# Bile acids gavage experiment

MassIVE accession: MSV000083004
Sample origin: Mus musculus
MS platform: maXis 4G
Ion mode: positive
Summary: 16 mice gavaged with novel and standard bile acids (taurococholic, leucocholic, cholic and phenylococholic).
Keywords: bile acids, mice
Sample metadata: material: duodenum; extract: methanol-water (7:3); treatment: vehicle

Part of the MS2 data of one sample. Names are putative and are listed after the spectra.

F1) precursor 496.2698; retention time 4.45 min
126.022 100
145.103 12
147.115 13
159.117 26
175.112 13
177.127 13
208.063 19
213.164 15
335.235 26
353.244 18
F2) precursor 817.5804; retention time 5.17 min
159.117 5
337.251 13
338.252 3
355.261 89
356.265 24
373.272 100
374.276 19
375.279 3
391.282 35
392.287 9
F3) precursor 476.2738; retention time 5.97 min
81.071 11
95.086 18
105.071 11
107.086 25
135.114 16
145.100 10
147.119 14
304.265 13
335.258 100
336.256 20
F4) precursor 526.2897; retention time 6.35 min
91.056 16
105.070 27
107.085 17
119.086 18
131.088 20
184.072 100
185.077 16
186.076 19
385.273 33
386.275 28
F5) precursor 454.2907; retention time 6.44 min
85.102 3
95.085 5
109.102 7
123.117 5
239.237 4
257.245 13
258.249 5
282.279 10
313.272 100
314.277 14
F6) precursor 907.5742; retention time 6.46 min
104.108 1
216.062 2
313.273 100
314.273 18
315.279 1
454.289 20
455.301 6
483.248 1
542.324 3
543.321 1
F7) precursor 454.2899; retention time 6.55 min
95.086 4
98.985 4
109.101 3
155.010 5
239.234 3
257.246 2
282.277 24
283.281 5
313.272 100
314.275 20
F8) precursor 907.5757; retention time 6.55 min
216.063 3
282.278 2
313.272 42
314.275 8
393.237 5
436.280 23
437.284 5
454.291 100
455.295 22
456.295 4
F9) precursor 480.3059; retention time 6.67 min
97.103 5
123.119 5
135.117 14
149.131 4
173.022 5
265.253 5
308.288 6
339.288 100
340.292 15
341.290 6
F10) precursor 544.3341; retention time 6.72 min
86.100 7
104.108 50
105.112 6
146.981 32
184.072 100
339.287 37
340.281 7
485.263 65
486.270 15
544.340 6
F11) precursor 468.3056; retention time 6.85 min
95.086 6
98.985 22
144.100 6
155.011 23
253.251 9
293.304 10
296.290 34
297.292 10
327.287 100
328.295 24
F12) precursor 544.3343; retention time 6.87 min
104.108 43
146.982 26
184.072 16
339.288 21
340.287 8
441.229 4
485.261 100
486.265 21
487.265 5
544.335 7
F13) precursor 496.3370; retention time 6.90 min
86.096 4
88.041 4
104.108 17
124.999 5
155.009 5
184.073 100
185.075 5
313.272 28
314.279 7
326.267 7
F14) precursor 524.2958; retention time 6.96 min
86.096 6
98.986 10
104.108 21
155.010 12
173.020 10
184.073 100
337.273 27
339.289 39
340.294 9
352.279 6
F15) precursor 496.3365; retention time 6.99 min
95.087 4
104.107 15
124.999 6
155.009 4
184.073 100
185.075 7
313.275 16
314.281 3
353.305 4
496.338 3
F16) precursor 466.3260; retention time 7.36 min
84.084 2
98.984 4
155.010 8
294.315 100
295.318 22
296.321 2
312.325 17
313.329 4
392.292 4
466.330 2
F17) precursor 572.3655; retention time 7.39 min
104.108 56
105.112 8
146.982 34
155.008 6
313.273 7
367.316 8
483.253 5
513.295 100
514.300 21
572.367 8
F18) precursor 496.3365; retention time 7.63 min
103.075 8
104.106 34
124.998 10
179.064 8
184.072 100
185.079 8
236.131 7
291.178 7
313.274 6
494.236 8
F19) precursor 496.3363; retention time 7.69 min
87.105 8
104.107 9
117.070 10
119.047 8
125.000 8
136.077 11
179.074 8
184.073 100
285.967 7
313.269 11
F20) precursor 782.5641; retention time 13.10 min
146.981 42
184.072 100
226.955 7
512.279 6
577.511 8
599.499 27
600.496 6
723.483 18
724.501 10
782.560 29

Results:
F1 (496.2698): Composition C26H42NO6S+; not identified further. Class: Steroids and steroid derivatives. Confidence 1.00.
F2 (817.5804): Composition C48H81O10+; not identified further. Class: Steroids and steroid derivatives.
F3 (476.2738): lysophosphatidylethanolamine; LPE 18:3; C23H42NO7P; [M+H]+.
F4 (526.2897): Main product ions: 119.086 C9H11+, 105.070 C8H9+. Composition C27H45NO7P+; not identified further. Class: Glycerophospholipids. Confidence 0.99.
F5 (454.2907): LPE 16:0, C21H44NO7P, [M+H]+; lysophosphatidylethanolamine by its class-specific fragments. The spectrum gives chain length, not branching or attachment site.
F6 (907.5742): Tentative composition C42H89N2O14P2+. Class: Glycerophospholipids.
F7 (454.2899): Fragment formulas: 155.010 C3H8O5P+, 98.985 H4O4P+. Level 3: LPE 16:0 | C21H44NO7P | [M+H]+. Branching and the place of the chain on the backbone are not determined.
F8 (907.5757): Composition C42H89N2O14P2+; not identified further. Class: Glycerophospholipids.
F9 (480.3059): Level 3: LPE 18:1 | C23H46NO7P | [M+H]+.
F10 (544.3341): Fragment formulas: 485.263 C23H43NaO7P+, 339.287 C19H40NaO3+. Composition C26H52NNaO7P+; not identified further. Class: Glycerophospholipids. Confidence 1.00.
F11 (468.3056): Fragment formulas: 253.251 C17H33O+, 155.011 C3H8O5P+, 98.985 H4O4P+. lysophosphatidylethanolamine; LPE 17:0; C22H46NO7P; [M+H]+.
F12 (544.3343): Fragments: 485.261 C23H43NaO7P+, 146.982 C2H5NaO4P+. Ion C26H52NNaO7P+, likely [M+Na]+ of C26H52NO7P; structure open. Class: Glycerophospholipids. Confidence 0.97.
F13 (496.3370): [M+H]+ of LPC 16:0, C24H50NO7P (rule-based lipid annotation).
F14 (524.2958): Lipid LPS 18:1 (C24H46NO9P, [M+H]+); chains and positions are not fixed.
F15 (496.3365): lysophosphatidylcholine; LPC 16:0; C24H50NO7P; [M+H]+. The spectrum gives chain length, not branching or attachment site.
F16 (466.3260): Composition C23H49NO6P+; not identified further. Class: Glycerophospholipids.
F17 (572.3655): Ion C28H56NNaO7P+, likely [M+Na]+ of C28H56NO7P; structure open. Class: Glycerophospholipids.
F18 (496.3365): lysophosphatidylcholine; LPC 16:0; C24H50NO7P; [M+H]+.
F19 (496.3363): lysophosphatidylcholine; LPC 16:0; C24H50NO7P; [M+H]+.
F20 (782.5641): Peaks explained: 600.496 C36H67NNaO4+, 599.499 C37H68NaO4+, 146.981 C2H5NaO4P+. Composition C42H82NNaO8P+; not identified further. Class: Glycerophospholipids. Confidence 0.97.
